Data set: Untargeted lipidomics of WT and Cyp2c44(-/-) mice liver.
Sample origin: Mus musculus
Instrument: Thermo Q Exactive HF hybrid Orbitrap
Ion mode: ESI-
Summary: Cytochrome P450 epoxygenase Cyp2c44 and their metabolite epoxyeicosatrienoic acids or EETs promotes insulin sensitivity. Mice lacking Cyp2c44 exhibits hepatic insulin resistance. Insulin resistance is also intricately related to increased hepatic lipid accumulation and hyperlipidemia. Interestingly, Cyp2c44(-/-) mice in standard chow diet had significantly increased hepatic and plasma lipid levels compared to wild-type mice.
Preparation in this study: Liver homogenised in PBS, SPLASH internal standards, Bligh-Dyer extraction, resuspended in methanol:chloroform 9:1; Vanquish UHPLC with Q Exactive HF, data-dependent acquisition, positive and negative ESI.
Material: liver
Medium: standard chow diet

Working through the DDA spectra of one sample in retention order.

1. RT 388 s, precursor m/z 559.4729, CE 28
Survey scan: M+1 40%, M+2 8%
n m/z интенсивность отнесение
1 279.233 999 C18H31O2-
2 280.237 65
ID: Composition C36H63O4-; not identified further.

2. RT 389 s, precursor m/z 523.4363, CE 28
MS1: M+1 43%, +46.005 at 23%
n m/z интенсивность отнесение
1 57.035 34 C3H5O-
2 59.014 322 C2H3O2-
3 87.009 33 C3H3O3-
4 152.996 48
5 298.285 33
6 461.438 258 C31H57O2- loss of CH2O3
7 462.445 36
8 463.421 82
9 505.427 95 C32H57O4- loss of H2O
10 523.439 999 C32H59O5- precursor
ID: Tentative composition C32H59O5-.

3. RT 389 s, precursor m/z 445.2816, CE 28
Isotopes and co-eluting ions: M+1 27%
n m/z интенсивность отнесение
1 57.035 40 C3H5O-
2 59.014 73 C2H3O2-
3 73.029 175 C3H5O2-
4 85.030 40
5 87.009 72 C3H3O3-
6 101.025 999 C4H5O3-
7 143.072 46 C7H11O3-
8 255.233 48 C16H31O2-
ID: Tentative composition C23H41O8-.

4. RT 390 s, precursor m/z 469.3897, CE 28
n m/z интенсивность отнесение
1 57.035 78 C3H5O-
2 59.014 78 C2H3O2-
3 87.009 96 C3H3O3-
4 255.233 364 C16H31O2-
5 381.338 168 C24H45O3- loss of C4H8O2
6 407.394 84
7 423.385 126 C27H51O3- loss of CH2O2
8 435.385 77
9 451.380 252 C28H51O4- loss of H2O
10 469.389 999 C28H53O5- precursor
ID: Composition C28H53O5-; not identified further.

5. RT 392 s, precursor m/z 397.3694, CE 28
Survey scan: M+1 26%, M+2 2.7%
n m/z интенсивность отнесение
1 57.035 7 C3H5O-
2 59.014 30 C2H3O2-
3 87.009 8 C3H3O3-
4 255.234 34 C16H31O2-
5 300.966 11
6 335.334 15 C23H43O- loss of C2H6O2
7 351.328 7 C23H43O2- loss of C2H6O
8 355.323 11 C22H43O3- loss of C3H6
9 379.322 15
10 397.371 999 C25H49O3- precursor
ID: Composition C25H49O3-; not identified further.

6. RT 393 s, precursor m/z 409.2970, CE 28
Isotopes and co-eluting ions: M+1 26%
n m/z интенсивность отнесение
1 109.030 98 C6H5O2-
2 111.045 159 C6H7O2-
3 153.056 999 C8H9O3-
4 255.233 565 C16H31O2-
ID: Composition C24H41O5-; not identified further. Class: Fatty Acyls.

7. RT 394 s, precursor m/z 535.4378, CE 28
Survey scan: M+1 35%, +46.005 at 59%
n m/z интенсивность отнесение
1 57.035 33
2 61.988 29
3 73.029 36
4 491.448 901 C32H59O3- loss of CO2
5 492.452 80
6 517.426 33
7 535.439 999 C33H59O5- precursor
ID: Composition C33H59O5-; not identified further. Class: Fatty Acyls.

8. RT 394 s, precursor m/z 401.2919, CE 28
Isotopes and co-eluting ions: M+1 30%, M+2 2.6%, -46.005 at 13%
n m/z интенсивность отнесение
1 57.035 319 C3H5O-
2 59.014 758 C2H3O2-
3 87.009 534 C3H3O3-
4 97.066 240 C6H9O-
5 99.045 186 C5H7O2-
6 112.987 204
7 255.232 999 C16H31O2-
8 256.237 760
9 257.239 191
10 401.288 412 C22H41O6- precursor
ID: Composition C22H41O6-; not identified further.

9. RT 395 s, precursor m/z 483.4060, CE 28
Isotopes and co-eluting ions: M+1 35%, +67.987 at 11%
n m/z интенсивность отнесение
1 59.014 146 C2H3O2-
2 255.233 112 C16H31O2-
3 284.268 90
4 395.355 85 C25H47O3- loss of C4H8O2
5 421.410 126
6 423.386 592 C27H51O3- loss of C2H4O2
7 437.401 140 C28H53O3- loss of CH2O2
8 455.413 91
9 465.400 90
10 483.406 999 C29H55O5- precursor
ID: Composition C29H55O5-; not identified further.

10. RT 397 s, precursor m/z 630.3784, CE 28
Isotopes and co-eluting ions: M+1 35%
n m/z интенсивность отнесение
1 61.988 265
2 69.034 50
3 78.959 42 O3P-
4 123.082 999 C8H11O-
5 140.012 40
6 196.038 105 C5H11NO5P-
7 283.265 977 C18H35O2-
8 284.268 71
9 480.311 377
10 630.377 500 C32H57NO9P- precursor
ID: Level 4: C32H57NO9P-.

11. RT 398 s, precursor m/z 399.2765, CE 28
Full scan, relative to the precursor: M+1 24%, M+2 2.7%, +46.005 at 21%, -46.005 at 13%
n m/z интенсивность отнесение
1 59.014 61 C2H3O2-
2 71.013 52 C3H3O2-
3 87.009 47 C3H3O3-
4 255.233 999 C16H31O2-
5 256.236 68
6 339.290 34
7 399.272 61 C22H39O6- precursor
ID: Composition C22H39O6-; not identified further.

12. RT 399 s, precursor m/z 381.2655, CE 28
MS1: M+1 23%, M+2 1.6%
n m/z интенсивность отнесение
1 71.050 74 C4H7O-
2 99.045 469 C5H7O2-
3 116.072 281
4 237.223 296 C16H29O-
5 255.233 855 C16H31O2-
6 293.286 87 C20H37O- loss of C2O4
7 307.265 381 C20H35O2- loss of C2H2O3
8 319.265 80 C21H35O2- loss of CH2O3
9 337.276 213 C21H37O3- loss of CO2
10 381.266 999 C22H37O5- precursor
ID: Likely formula C22H38O5 ([M-H]-, ion C22H37O5-).

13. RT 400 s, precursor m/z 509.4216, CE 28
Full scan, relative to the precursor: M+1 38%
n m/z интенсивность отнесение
1 57.035 19 C3H5O-
2 59.014 17 C2H3O2-
3 87.009 72 C3H3O3-
4 423.385 57 C27H51O3- loss of C4H6O2
5 447.422 56 C30H55O2- loss of CH2O3
6 463.417 57 C30H55O3- loss of CH2O2
7 465.432 48 C30H57O3- loss of CO2
8 473.401 42 C31H53O3- loss of 2 H2O
9 491.411 75 C31H55O4- loss of H2O
10 509.421 999 C31H57O5- precursor
ID: Composition C31H57O5-; not identified further.

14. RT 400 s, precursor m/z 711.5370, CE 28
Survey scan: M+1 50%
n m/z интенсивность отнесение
1 59.014 35
2 311.276 68 C23H35-
3 355.265 999 C24H35O2-
4 356.268 88
ID: Composition C48H71O4-; not identified further. Class: Fatty Acyls. This ion alone may not settle the call.

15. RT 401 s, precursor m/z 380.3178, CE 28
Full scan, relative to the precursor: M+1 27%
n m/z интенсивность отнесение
1 99.046 46 C5H7O2-
2 116.072 845 C5H10NO2-
3 237.221 30
4 255.234 90 C16H31O2-
5 307.266 31
6 336.329 63 C22H42NO- loss of CO2
7 380.318 999 C23H42NO3- precursor
ID: Likely formula C23H43NO3 ([M-H]-, ion C23H42NO3-). Class: Carboxylic acids and derivatives.

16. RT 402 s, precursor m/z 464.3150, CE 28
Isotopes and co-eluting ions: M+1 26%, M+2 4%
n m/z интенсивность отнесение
1 78.959 380 O3P-
2 122.002 14
3 140.012 261 C2H7NO4P-
4 152.996 31 C3H6O5P-
5 196.038 407 C5H11NO5P-
6 267.270 277 C18H35O-
7 268.273 21
8 403.262 53 C21H40O5P- loss of C2H7NO
9 464.315 999 C23H47NO6P- precursor
ID: Composition C23H47NO6P-; not identified further. Class: Glycerophospholipids.

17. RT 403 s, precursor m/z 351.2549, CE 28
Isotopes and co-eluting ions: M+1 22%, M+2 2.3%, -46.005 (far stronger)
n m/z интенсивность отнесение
1 255.233 679 C16H31O2- loss of C5H4O2
2 256.237 45
3 300.963 44
4 305.249 999 C20H33O2- loss of CH2O2
5 306.253 68
6 351.253 345 C21H35O4- precursor
ID: Tentative composition C21H35O4-.

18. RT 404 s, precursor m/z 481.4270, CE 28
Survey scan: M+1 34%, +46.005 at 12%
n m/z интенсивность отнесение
1 57.035 81 C3H5O-
2 73.029 59 C3H5O2-
3 283.265 57 C18H35O2-
4 284.268 149
5 421.369 87 C27H49O3- loss of C3H8O
6 423.385 999 C27H51O3- loss of C3H6O
7 424.389 97
8 451.416 169 C29H55O3- loss of CH2O
9 463.417 393 C30H55O3- loss of H2O
10 481.426 614 C30H57O4- precursor
ID: Composition C30H57O4-; not identified further.

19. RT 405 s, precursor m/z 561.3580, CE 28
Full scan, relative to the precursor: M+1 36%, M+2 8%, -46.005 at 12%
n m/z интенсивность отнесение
1 70.029 46 C3H4NO-
2 130.033 80 C5H8NOS-
3 146.083 320 C6H12NO3-
4 217.120 175 C9H17N2O4-
5 254.250 51 C16H32NO-
6 255.233 128 C16H31O2-
7 259.111 40
8 277.123 999
9 278.127 42
10 515.353 141 C27H51N2O5S- loss of CH2O2
ID: Composition C28H53N2O7S-; not identified further.

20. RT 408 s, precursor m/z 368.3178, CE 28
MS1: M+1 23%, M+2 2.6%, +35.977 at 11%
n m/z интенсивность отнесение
1 113.025 54 C5H5O3-
2 130.088 822 C6H12NO2-
3 255.234 39 C16H31O2-
4 324.328 74 C21H42NO- loss of CO2
5 368.318 999 C22H42NO3- precursor
ID: Likely formula C22H43NO3 ([M-H]-, ion C22H42NO3-). Class: Carboxylic acids and derivatives.
Chance of each structure for C22H43NO3 [M-H]-: 30% Leu-C16:0, CCCCCCCCCCCCCCCC(=O)NC(CC(C)C)C(=O)O; 12% N-Palmitoyl isoleucine, CCCCCCCCCCCCCCCC(=O)NC(C(=O)O)C(C)CC; 58% none of these

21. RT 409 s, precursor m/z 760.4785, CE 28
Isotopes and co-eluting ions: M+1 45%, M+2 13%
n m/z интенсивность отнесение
1 61.988 144
2 78.959 81
3 140.012 74
4 249.186 318 C16H25O2-
5 255.233 819 C16H31O2-
6 275.166 91 C17H23O3-
7 281.212 73
8 293.177 999 C17H25O4-
9 325.203 670 C18H29O5-
10 760.484 695 C39H71NO11P- precursor
ID: C39H72NO11P, [M-H]-: PE 34:3;O3 or an isomer (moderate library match). Only the total of carbons and double bonds is known. Belongs to phosphatidylethanolamine.

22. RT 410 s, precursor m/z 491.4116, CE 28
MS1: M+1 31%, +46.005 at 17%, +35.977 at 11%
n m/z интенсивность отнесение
1 61.988 27
2 78.958 31
3 140.012 27
4 212.971 40
5 283.264 81 C18H35O2-
6 297.280 135 C19H37O2-
7 431.294 31
8 447.422 427 C30H55O2- loss of CO2
9 448.426 42
10 491.411 999 C31H55O4- precursor
ID: Likely formula C31H56O4 ([M-H]-, ion C31H55O4-). Class: Fatty Acyls.

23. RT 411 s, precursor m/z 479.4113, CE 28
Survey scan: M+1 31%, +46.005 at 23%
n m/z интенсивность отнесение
1 73.029 33 C3H5O2-
2 196.038 32
3 283.265 312 C18H35O2-
4 407.399 35
5 419.392 59 C28H51O2- loss of C2H4O2
6 423.386 44 C27H51O3- loss of C3H4O
7 435.425 55
8 437.401 89 C28H53O3- loss of C2H2O
9 461.401 45 C30H53O3- loss of H2O
10 479.412 999 C30H55O4- precursor
ID: Composition C30H55O4-; not identified further.

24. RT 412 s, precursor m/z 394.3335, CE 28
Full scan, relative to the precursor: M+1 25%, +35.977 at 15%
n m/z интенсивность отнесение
1 130.088 978 C6H12NO2-
2 350.344 59 C23H44NO- loss of CO2
3 394.333 999 C24H44NO3- precursor
ID: Likely formula C24H45NO3 ([M-H]-, ion C24H44NO3-). Class: Carboxylic acids and derivatives.

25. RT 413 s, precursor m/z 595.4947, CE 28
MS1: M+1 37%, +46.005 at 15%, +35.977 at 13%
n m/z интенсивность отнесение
1 57.035 239 C3H5O-
2 59.014 136 C2H3O2-
3 112.986 95
4 113.061 164 C6H9O2-
5 311.297 358 C20H39O2-
6 423.385 574 C27H51O3-
7 463.415 126 C30H55O3-
8 479.410 148 C30H55O4-
9 536.372 143
10 595.496 999 C36H67O6- precursor
ID: Tentative composition C36H67O6-.

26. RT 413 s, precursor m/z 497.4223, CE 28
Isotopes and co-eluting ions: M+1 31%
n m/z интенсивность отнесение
1 59.014 134 C2H3O2-
2 61.988 124
3 255.233 94 C16H31O2-
4 419.392 102 C28H51O2- loss of C2H6O3
5 423.385 154 C27H51O3- loss of C3H6O2
6 437.403 207
7 451.416 126 C29H55O3- loss of CH2O2
8 463.417 741
9 479.411 999 C30H55O4- loss of H2O
10 497.422 906 C30H57O5- precursor
ID: Composition C30H57O5-; not identified further.

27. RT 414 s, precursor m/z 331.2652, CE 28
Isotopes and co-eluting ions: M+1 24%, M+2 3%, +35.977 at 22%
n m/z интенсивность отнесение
1 59.014 29 C2H3O2-
2 87.009 6
3 233.228 5 C17H29- loss of C5H6O2
4 287.275 26 C21H35- loss of CO2
5 313.254 6 C22H33O- loss of H2O
6 331.265 999 C22H35O2- precursor
ID: Composition C22H35O2-; not identified further. Class: Fatty Acyls.

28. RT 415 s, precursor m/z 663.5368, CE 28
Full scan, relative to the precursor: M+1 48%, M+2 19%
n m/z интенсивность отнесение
1 331.265 999 C22H35O2-
2 332.268 90
ID: Composition C44H71O4-; not identified further. Class: Fatty Acyls.

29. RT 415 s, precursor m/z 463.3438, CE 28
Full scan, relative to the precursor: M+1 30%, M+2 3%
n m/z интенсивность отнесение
1 96.960 352
2 123.045 39
3 136.053 83
4 419.354 999 C27H47O3- loss of CO2
5 420.358 114
ID: Composition C28H47O5-; not identified further. Class: Prenol lipids.

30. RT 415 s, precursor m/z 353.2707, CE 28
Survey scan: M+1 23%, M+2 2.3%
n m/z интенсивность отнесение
1 71.013 104 C3H3O2-
2 89.025 602 C3H5O3-
3 255.233 70 C16H31O2- loss of C5H6O2
4 281.249 999 C18H33O2- loss of C3H4O2
5 282.253 45
6 353.271 234 C21H37O4- precursor
ID: Composition C21H37O4-; not identified further. Class: Fatty Acyls.

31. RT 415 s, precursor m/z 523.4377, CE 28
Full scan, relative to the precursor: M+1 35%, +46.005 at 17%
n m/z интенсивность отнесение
1 59.014 184 C2H3O2-
2 87.009 74 C3H3O3-
3 437.403 54
4 461.440 73
5 463.417 34 C30H55O3- loss of C2H4O2
6 477.431 51 C31H57O3- loss of CH2O2
7 479.450 51
8 487.416 34 C32H55O3- loss of 2 H2O
9 505.427 110 C32H57O4- loss of H2O
10 523.439 999 C32H59O5- precursor
ID: Composition C32H59O5-; not identified further.

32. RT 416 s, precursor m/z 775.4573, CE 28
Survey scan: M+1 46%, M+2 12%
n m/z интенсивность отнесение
1 237.186 999 C15H25O2-
2 255.234 123 C16H31O2-
3 267.197 559 C16H27O3-
4 268.200 348
5 283.264 124 C18H35O2-
6 284.269 117
7 293.177 290 C17H25O4-
8 294.180 210
9 311.186 154 C17H27O5-
10 327.235 203 C22H31O2-
ID: [M-H]- of PG 15:2_22:6, C43H69O10P (rule-based lipid annotation).

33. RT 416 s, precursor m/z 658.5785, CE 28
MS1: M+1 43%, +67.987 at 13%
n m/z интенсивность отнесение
1 61.988 165
2 331.265 999 C22H35O2-
3 332.269 74
ID: Level 4: C42H76NO4-.

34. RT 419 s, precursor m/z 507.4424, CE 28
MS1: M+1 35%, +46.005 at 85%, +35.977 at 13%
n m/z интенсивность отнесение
1 57.035 50 C3H5O-
2 59.014 15 C2H3O2-
3 71.049 11 C4H7O-
4 83.050 17 C5H7O-
5 283.265 12 C18H35O2-
6 311.297 60 C20H39O2-
7 463.454 136 C31H59O2- loss of CO2
8 464.457 15
9 489.432 22 C32H57O3- loss of H2O
10 507.443 999 C32H59O4- precursor
ID: Likely formula C32H60O4 ([M-H]-, ion C32H59O4-). Class: Fatty Acyls.

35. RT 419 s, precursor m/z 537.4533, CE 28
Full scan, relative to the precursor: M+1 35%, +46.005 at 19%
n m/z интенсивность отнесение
1 57.035 40 C3H5O-
2 212.971 37
3 312.300 44
4 463.415 49 C30H55O3- loss of C3H6O2
5 475.457 38
6 479.411 519 C30H55O4- loss of C3H6O
7 480.414 54
8 493.466 53
9 519.442 130 C33H59O4- loss of H2O
10 537.452 999 C33H61O5- precursor
ID: Composition C33H61O5-; not identified further.

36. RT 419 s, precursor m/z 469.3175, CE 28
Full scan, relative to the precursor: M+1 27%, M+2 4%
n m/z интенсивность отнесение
1 59.014 91 C2H3O2-
2 125.061 174 C7H9O2-
3 149.061 244 C9H9O2-
4 167.071 65 C9H11O3-
5 181.050 75 C9H9O4-
6 255.233 999 C16H31O2-
7 256.236 79
8 345.281 136 C23H37O2-
9 387.290 55 C25H39O3- loss of CH6O4
10 423.382 80
ID: Composition C26H45O7-; not identified further.

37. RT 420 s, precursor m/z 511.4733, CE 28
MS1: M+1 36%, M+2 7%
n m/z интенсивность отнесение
1 255.233 999 C16H31O2-
2 256.236 59
3 423.384 102 C27H51O3- loss of C5H12O
4 465.434 37
5 493.427 34
ID: Composition C32H63O4-; not identified further.

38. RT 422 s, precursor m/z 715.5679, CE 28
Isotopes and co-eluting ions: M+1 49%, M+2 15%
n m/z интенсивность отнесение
1 357.281 999 C24H37O2-
2 358.284 93
ID: Composition C48H75O4-; not identified further. This ion alone may not settle the call.
